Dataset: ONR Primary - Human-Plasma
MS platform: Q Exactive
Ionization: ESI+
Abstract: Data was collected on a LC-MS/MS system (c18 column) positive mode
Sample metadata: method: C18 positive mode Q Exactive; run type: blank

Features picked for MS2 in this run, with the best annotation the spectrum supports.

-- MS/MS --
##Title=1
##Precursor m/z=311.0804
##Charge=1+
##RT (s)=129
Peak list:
68.0498,63
92.0495,40 <C6H6N+ from *c1ccc(N)cc1>
108.0444,383 <C6H6NO+>
154.0614,40 <C6H8N3O2+ from *Nc1cc(OC)nc(OC)n1>
155.0688,54
156.0113,669 <C6H6NO2S+ from *S(=O)(=O)c1ccc(N)cc1>
156.0768,879 <C6H10N3O2+ from *Nc1cc(OC)nc(OC)n1>
157.0800,25
173.0585,36
218.0230,140 <C6H8N3O4S+ from *S(=O)(=O)Nc1cc(OC)nc(OC)n1>
230.0791,41
236.0331,30
245.1033,178 <C12H13N4O2+ (loss of H2O2S)>
311.0804,999 <C12H15N4O4S+ precursor>
Interpretation: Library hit: Sulfadimethoxine; C12H14N4O4S; [M+H]+; COc1cc(NS(=O)(=O)c2ccc(N)cc2)nc(OC)n1. Regioisomers cannot be ruled out by MS2.

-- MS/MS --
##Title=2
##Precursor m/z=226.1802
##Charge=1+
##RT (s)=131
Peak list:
57.0702,183 <C4H9+>
67.0546,100 <C5H7+>
69.0702,174 <C5H9+>
81.0700,369 <C6H9+>
83.0856,403 <C6H11+>
95.0854,246 <C7H11+>
97.1011,202 <C7H13+>
100.0756,109 <C5H10NO+>
107.0854,193 <C8H11+>
121.1012,89 <C9H13+>
163.1482,406 <C12H19+ (loss of CH5NO2)>
180.1745,999 <C12H22N+ (loss of CH2O2)>
181.1590,104 <C12H21O+ (loss of CH3NO)>
226.1805,968 <C13H24NO2+ precursor>
Interpretation: The ion is C13H24NO2+. (p = 1.00)

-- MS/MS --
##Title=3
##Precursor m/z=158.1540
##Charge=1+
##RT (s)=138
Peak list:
57.0704,112 <C4H9+>
74.9378,5
76.9332,64
94.9435,17
102.0913,464 <C5H12NO+ (loss of C4H8)>
103.0944,11
115.9642,15
116.1070,14
116.9674,12
117.9594,149
135.9701,70
158.1540,999 <C9H20NO+ precursor>
Interpretation: Likely formula C9H19NO ([M+H]+, ion C9H20NO+). (p = 0.91)

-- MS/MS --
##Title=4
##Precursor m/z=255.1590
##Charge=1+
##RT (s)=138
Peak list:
57.0703,105 <C4H9+>
95.0856,54 <C7H11+>
109.1011,200 <C8H13+>
125.0960,57 <C8H13O+>
135.0806,49 <C9H11O+>
137.0964,82 <C9H13O+>
139.0753,144 <C8H11O2+>
149.1326,145 <C11H17+>
151.1481,132 <C11H19+>
167.1431,101 <C11H19O+ (loss of C3H4O3)>
191.1431,55 <C13H19O+ (loss of CH2O2 + H2O)>
195.1379,999 <C12H19O2+ (loss of C2H4O2)>
196.1412,70
255.1597,83 <C14H23O4+ precursor>
Interpretation: Likely formula C14H22O4 ([M+H]+, ion C14H23O4+). (p = 0.91)

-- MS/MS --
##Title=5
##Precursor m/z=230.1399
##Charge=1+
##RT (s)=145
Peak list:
51.0560,16
57.0703,23 <C4H9+>
58.0656,108 <C3H8N+>
62.0604,21
82.0651,23 <C5H8N+>
124.0866,123 <C6H10N3+>
148.0869,147 <C8H10N3+ (loss of C4H6N2)>
172.0144,17
189.1135,36 <C10H13N4+ (loss of C2H3N)>
202.2171,41
212.2011,24
230.1399,999 <C12H16N5+ precursor>
Interpretation: Ion formula probably C12H16N5+. (p = 0.56)

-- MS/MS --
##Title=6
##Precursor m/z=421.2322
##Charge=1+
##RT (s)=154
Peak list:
57.0706,7
95.9352,5
120.9658,11
141.0881,13
146.9817,465 <C2H5NaO4P+>
203.0444,81 <C6H13NaO4P+>
206.0546,6
217.9832,5
221.0551,141 <C6H15NaO5P+>
321.1435,319 <C12H27NaO6P+>
383.1393,5
421.2323,999 <C18H39NaO7P+ precursor>
Interpretation: Likely formula C18H39O7P ([M+Na]+, ion C18H39NaO7P+). (p = 1.00)

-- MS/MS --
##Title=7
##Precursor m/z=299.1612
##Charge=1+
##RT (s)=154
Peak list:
55.0548,385 <C4H7+>
57.0703,999 <C4H9+ from *CCCC>
59.0495,31 <C3H7O+>
83.0857,463 <C6H11+>
91.9121,39
98.9841,176 <H4O4P+>
101.0962,557 <C6H13O+ from *CCOCCCC>
114.8939,32
143.0107,191 <C2H8O5P+>
150.1216,31
199.0728,835 <C6H16O5P+ from *OP(=O)(O)OCCOCCCC>
282.2789,139
299.1606,214 <C12H28O6P+ precursor>
Interpretation: Bis(2-butoxyethyl) hydrogen phosphate, C12H27O6P, [M+H]+, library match (level 2). SMILES CCCCOCCOP(=O)(O)OCCOCCCC

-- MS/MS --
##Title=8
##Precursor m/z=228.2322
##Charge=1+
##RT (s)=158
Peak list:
57.0704,59 <C4H9+>
58.9040,39
95.0853,63 <C7H11+>
212.0146,53
228.2321,999 <C14H30NO+ precursor>
Interpretation: The ion is C14H30NO+. (p = 1.00)

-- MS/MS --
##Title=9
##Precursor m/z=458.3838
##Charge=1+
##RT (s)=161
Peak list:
55.0548,99 <C4H7+>
69.0702,56 <C5H9+>
83.0857,399 <C6H11+>
100.1121,205 <C6H14N+>
118.1225,999 <C6H16NO+>
121.9616,27
144.1022,44 <C7H14NO2+>
153.1278,27
246.2725,27
252.2325,41 <C16H30NO+>
270.2425,818 <C16H32NO2+>
271.2455,48
288.2520,155 <C16H34NO3+>
340.0777,34
Interpretation: The ion is C26H52NO5+. (p = 1.00)

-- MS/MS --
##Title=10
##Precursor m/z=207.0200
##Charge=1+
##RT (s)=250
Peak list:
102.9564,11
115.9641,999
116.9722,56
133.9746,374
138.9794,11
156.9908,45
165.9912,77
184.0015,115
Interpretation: Unassigned.

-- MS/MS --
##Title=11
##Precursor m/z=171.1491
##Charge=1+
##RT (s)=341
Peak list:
61.9221,47
72.0446,640 <C3H6NO+ (loss of C6H13N)>
72.9374,247
83.0857,120 <C6H11+ (loss of C3H8N2O)>
88.9324,63
89.0709,999 <C3H9N2O+ (loss of C6H10)>
116.9718,219
124.9532,52
129.9582,109
147.9687,83
171.1490,799 <C9H19N2O+ precursor>
Interpretation: Likely formula C9H18N2O ([M+H]+, ion C9H19N2O+). (p = 0.97).
Ranked candidates for C9H18N2O [M+H]+: 29% 3-Cyclohexyl-1,1-dimethylurea, CN(C)C(=O)NC1CCCCC1; 71% not listed

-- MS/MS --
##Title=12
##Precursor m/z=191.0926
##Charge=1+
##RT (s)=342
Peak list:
107.0602,157 <C6H7N2+ (loss of C3H4N2O)>
108.0556,67 <C5H6N3+ (loss of C4H5NO)>
109.0397,37 <C5H5N2O+ (loss of C4H6N2)>
110.0600,27 <C6H8NO+ (loss of C3H3N3)>
146.0717,18 <C8H8N3+ (loss of CH3NO)>
148.0868,112 <C8H10N3+ (loss of HNCO)>
149.0713,33 <C8H9N2O+ (loss of CH2N2)>
149.0822,101 <C7H9N4+ (loss of C2H2O)>
150.0662,134 <C7H8N3O+ (loss of C2H3N)>
150.0772,36
162.1025,20
173.0822,78 <C9H9N4+ (loss of H2O)>
174.0664,32 <C9H8N3O+ (loss of NH3)>
191.0928,999 <C9H11N4O+ precursor>
Interpretation: The ion is C9H11N4O+. (p = 1.00)

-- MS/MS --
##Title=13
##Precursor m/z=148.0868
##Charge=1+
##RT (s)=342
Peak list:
66.0342,22 <C4H4N+ (loss of C4H6N2)>
80.0497,39 <C5H6N+ (loss of C3H4N2)>
107.0602,125 <C6H7N2+ (loss of C2H3N)>
108.0555,131 <C5H6N3+ (loss of C3H4)>
108.0680,34 <C6H8N2+•>
121.0765,39 <C7H9N2+ (loss of HCN)>
123.9643,23
148.0867,999 <C8H10N3+ precursor>
Interpretation: The ion is C8H10N3+. May be an in-source fragment. (p = 1.00)

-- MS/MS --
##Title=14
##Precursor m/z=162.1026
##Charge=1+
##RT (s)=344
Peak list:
80.0132,6
80.0498,7
119.0602,38 <C7H7N2+ (loss of C2H5N)>
120.0556,15 <C6H6N3+ (loss of C3H6)>
121.0761,42 <C7H9N2+ (loss of C2H3N)>
122.0712,153 <C6H8N3+ (loss of C3H4)>
122.0837,220 <C7H10N2+•>
134.0708,11 <C7H8N3+ (loss of C2H4)>
135.0911,54 <C8H11N2+ (loss of HCN)>
138.0672,9
145.0758,10 <C9H9N2+ (loss of NH3)>
146.0717,9
147.0793,8
162.1026,999 <C9H12N3+ precursor>
Interpretation: The ion is C9H12N3+. (p = 1.00)

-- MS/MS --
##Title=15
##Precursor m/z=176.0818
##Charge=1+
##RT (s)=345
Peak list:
107.0604,253 <C6H7N2+ (loss of C3H3NO)>
108.0634,40
133.0756,63 <C8H9N2+ (loss of HNCO)>
134.0712,136 <C7H8N3+ (loss of C2H2O)>
135.0550,60 <C7H7N2O+ (loss of C2H3N)>
135.0663,41
135.0915,59
136.0994,66
148.0867,89 <C8H10N3+ (loss of CO)>
149.0819,42
152.0819,73
153.9804,34
158.0711,44 <C9H8N3+ (loss of H2O)>
176.0815,999 <C9H10N3O+ precursor>
Interpretation: The ion is C9H10N3O+. (p = 0.98)

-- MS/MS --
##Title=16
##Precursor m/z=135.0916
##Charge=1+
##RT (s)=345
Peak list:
54.0344,10 <C3H4N+ (loss of C5H7N)>
67.0546,9 <C5H7+ (loss of C3H4N2)>
80.0497,9 <C5H6N+ (loss of C3H5N)>
93.0699,19 <C7H9+ (loss of CH2N2)>
94.0652,74 <C6H8N+ (loss of C2H3N)>
107.0606,36 <C6H7N2+ (loss of C2H4)>
107.0854,40
108.0558,38
108.0806,22 <C7H10N+ (loss of HCN)>
109.0761,25 <C6H9N2+ (loss of C2H2)>
110.0598,20
112.0505,9
126.0663,12
135.0916,999 <C8H11N2+ precursor>
Interpretation: The ion is C8H11N2+. (p = 1.00)

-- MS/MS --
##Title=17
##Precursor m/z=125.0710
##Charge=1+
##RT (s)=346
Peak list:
56.0499,7
83.0605,16
84.0445,428 <C4H6NO+ (loss of C2H3N)>
85.0477,12
97.0759,8
107.0604,14
125.0710,999 <C6H9N2O+ precursor>
Interpretation: The ion is C6H9N2O+. (p = 1.00)

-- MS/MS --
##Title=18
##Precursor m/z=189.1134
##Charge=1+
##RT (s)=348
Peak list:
107.0603,104 <C6H7N2+ (loss of C4H6N2)>
108.0557,13
123.0916,13
131.0601,14
147.0918,29 <C9H11N2+ (loss of CH2N2)>
148.0869,307 <C8H10N3+ (loss of C2H3N)>
149.0710,45
149.0824,33 <C7H9N4+ (loss of C3H4)>
149.0935,14
162.1022,24 <C9H12N3+ (loss of HCN)>
172.0869,457 <C10H10N3+ (loss of NH3)>
173.0826,34 <C9H9N4+ (loss of CH4)>
173.0926,14
189.1139,999 <C10H13N4+ precursor>
Interpretation: The ion is C10H13N4+. (p = 1.00)

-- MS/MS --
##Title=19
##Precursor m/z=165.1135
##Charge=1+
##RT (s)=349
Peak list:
59.0608,18
66.0342,49 <C4H4N+ (loss of C4H9N3)>
83.0605,752 <C4H7N2+ (loss of C4H6N2)>
107.0603,45 <C6H7N2+ (loss of C2H6N2)>
123.0916,55 <C7H11N2+ (loss of CH2N2)>
124.0869,360 <C6H10N3+ (loss of C2H3N)>
125.0710,44
125.0821,118 <C5H9N4+ (loss of C3H4)>
142.9668,30
147.0916,53
148.0868,670 <C8H10N3+ (loss of NH3)>
149.0821,29
149.0908,19
165.1136,999 <C8H13N4+ precursor>
Interpretation: The ion is C8H13N4+. (p = 1.00)

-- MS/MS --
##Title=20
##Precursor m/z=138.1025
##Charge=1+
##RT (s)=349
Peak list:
56.0499,22 <C3H6N+ (loss of C4H6N2)>
57.0452,33 <C2H5N2+ (loss of C5H7N)>
72.9374,24
80.0496,14 <C5H6N+ (loss of C2H6N2)>
83.0605,9 <C4H7N2+ (loss of C3H5N)>
90.9477,9
96.0807,17 <C6H10N+ (loss of CH2N2)>
97.0761,75 <C5H9N2+ (loss of C2H3N)>
98.0601,12
98.0713,13 <C4H8N3+ (loss of C3H4)>
98.0963,12 <C6H12N+ (loss of CN2)>
113.9637,18
121.0760,40 <C7H9N2+ (loss of NH3)>
138.1024,999 <C7H12N3+ precursor>
Interpretation: The ion is C7H12N3+. (p = 1.00)

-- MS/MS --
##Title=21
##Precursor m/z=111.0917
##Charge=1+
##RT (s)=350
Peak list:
69.0450,26 <C3H5N2+ (loss of C3H6)>
70.0654,195 <C4H8N+ (loss of C2H3N)>
83.0604,14 <C4H7N2+ (loss of C2H4)>
93.0447,8
94.0650,7
111.0916,999 <C6H11N2+ precursor>
Interpretation: The ion is C6H11N2+. (p = 1.00)

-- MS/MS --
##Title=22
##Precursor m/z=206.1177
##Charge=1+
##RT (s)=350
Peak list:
58.0656,529 <C3H8N+>
83.0605,111
113.9636,184
115.9641,108
123.0440,290 <C7H7O2+ (loss of C5H9N)>
124.0870,161
131.9742,117
148.0867,145
149.0598,181 <C9H9O2+ (loss of C3H7N)>
161.0959,76 <C11H13O+ (loss of CH3NO)>
165.0901,96 <C10H13O2+ (loss of C2H3N)>
165.1134,208
189.0905,274 <C12H13O2+ (loss of NH3)>
206.1166,999 <C12H16NO2+ precursor>
Interpretation: The ion is C12H16NO2+. (p = 0.99)

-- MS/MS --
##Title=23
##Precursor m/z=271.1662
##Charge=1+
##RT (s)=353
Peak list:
66.0341,14
107.0603,42 <C6H7N2+>
123.0914,15 <C7H11N2+>
124.0869,310 <C6H10N3+>
148.0868,345 <C8H10N3+>
172.0871,41 <C10H10N3+ (loss of C4H9N3)>
189.1134,173 <C10H13N4+ (loss of C4H6N2)>
213.1139,51 <C12H13N4+ (loss of C2H6N2)>
230.1402,162 <C12H16N5+ (loss of C2H3N)>
231.1232,18
240.2326,20
254.1404,78 <C14H16N5+ (loss of NH3)>
254.2484,23
271.1664,999 <C14H19N6+ precursor>
Interpretation: Ion formula probably C14H19N6+. (p = 0.58)

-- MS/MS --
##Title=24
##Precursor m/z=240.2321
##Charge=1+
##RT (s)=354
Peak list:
55.0548,158 <C4H7+>
57.0703,91 <C4H9+>
60.0448,317 <C2H6NO+>
69.0702,448 <C5H9+>
71.0857,92 <C5H11+>
83.0857,333 <C6H11+>
85.1014,54 <C6H13+>
97.1012,311 <C7H13+>
111.1169,177 <C8H15+>
125.1320,34 <C9H17+>
158.9641,52
198.2215,547 <C13H28N+ (loss of C2H2O)>
199.2245,31
240.2322,999 <C15H30NO+ precursor>
Interpretation: The ion is C15H30NO+. (p = 1.00)

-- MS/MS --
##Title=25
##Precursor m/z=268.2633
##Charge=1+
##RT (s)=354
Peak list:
55.0547,120 <C4H7+>
57.0703,153 <C4H9+>
60.0448,200 <C2H6NO+>
69.0702,360 <C5H9+>
71.0858,117 <C5H11+>
83.0857,314 <C6H11+>
85.1013,108 <C6H13+>
90.9770,22
97.1011,222 <C7H13+>
111.1168,119 <C8H15+>
125.1322,30 <C9H17+>
133.8722,20
226.2526,564 <C15H32N+ (loss of C2H2O)>
268.2634,999 <C17H34NO+ precursor>
Interpretation: The ion is C17H34NO+. (p = 1.00)

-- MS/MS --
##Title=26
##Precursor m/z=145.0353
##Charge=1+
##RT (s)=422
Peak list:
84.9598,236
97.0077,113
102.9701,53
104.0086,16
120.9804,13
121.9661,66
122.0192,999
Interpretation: No confident match or formula.

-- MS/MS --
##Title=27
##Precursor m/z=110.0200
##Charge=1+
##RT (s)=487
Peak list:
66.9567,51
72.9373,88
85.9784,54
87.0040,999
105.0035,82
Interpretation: Unknown.

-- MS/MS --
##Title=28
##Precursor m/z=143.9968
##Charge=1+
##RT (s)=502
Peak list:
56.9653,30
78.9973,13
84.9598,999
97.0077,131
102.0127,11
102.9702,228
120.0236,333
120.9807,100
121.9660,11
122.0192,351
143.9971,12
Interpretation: No confident match or formula.

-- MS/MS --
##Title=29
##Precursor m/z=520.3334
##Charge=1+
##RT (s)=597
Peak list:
58.9886,47
67.9355,56
80.9420,55
89.0598,999 <C4H9O2+>
133.0857,794 <C6H13O3+>
177.1120,104 <C8H17O4+>
244.9048,61
503.3052,78 <C22H47O12+ (loss of NH3)>
Interpretation: [M+NH4]+ of C22H46O12: undecaethylene glycol, OCCOCCOCCOCCOCCOCCOCCOCCOCCOCCOCCO, or an isomer much like it. Likely class: Organooxygen compounds. (p = 0.95).
Ranked candidates for C22H46O12 [M+NH4]+: 47% undecaethylene glycol, OCCOCCOCCOCCOCCOCCOCCOCCOCCOCCOCCO; 53% not listed

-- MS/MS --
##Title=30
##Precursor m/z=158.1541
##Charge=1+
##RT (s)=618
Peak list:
57.0704,108 <C4H9+>
76.9332,62
94.9437,23
102.0914,484 <C5H12NO+ (loss of C4H8)>
103.0945,7
115.9642,17
116.1071,14
117.9595,174
118.9669,5
135.9700,64
158.1541,999 <C9H20NO+ precursor>
Interpretation: Likely formula C9H19NO ([M+H]+, ion C9H20NO+). (p = 0.91)

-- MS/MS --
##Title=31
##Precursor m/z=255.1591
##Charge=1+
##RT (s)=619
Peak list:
57.0704,94 <C4H9+>
95.0855,64 <C7H11+>
109.1013,181 <C8H13+>
125.0961,59 <C8H13O+>
135.0803,45 <C9H11O+>
137.0963,105 <C9H13O+>
139.0751,127 <C8H11O2+>
149.1326,122 <C11H17+>
151.1483,120 <C11H19+>
167.1432,84 <C11H19O+ (loss of C3H4O3)>
191.1431,54 <C13H19O+ (loss of CH2O2 + H2O)>
195.1380,999 <C12H19O2+ (loss of C2H4O2)>
196.1420,53
255.1587,60 <C14H23O4+ precursor>
Interpretation: The ion is C14H23O4+. (p = 0.99)

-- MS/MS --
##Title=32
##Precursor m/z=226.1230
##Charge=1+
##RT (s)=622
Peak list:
90.9765,101
91.0543,999 <C7H7+>
128.0363,24
156.8151,25
181.1009,103 <C14H13+ (loss of CH3NO)>
189.2202,30
226.1228,147 <C15H16NO+ precursor>
Interpretation: The ion is C15H16NO+. (p = 1.00)

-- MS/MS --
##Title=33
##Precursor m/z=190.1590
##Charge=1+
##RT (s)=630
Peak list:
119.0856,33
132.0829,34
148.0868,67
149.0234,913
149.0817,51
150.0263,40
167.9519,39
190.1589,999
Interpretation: Unassigned.
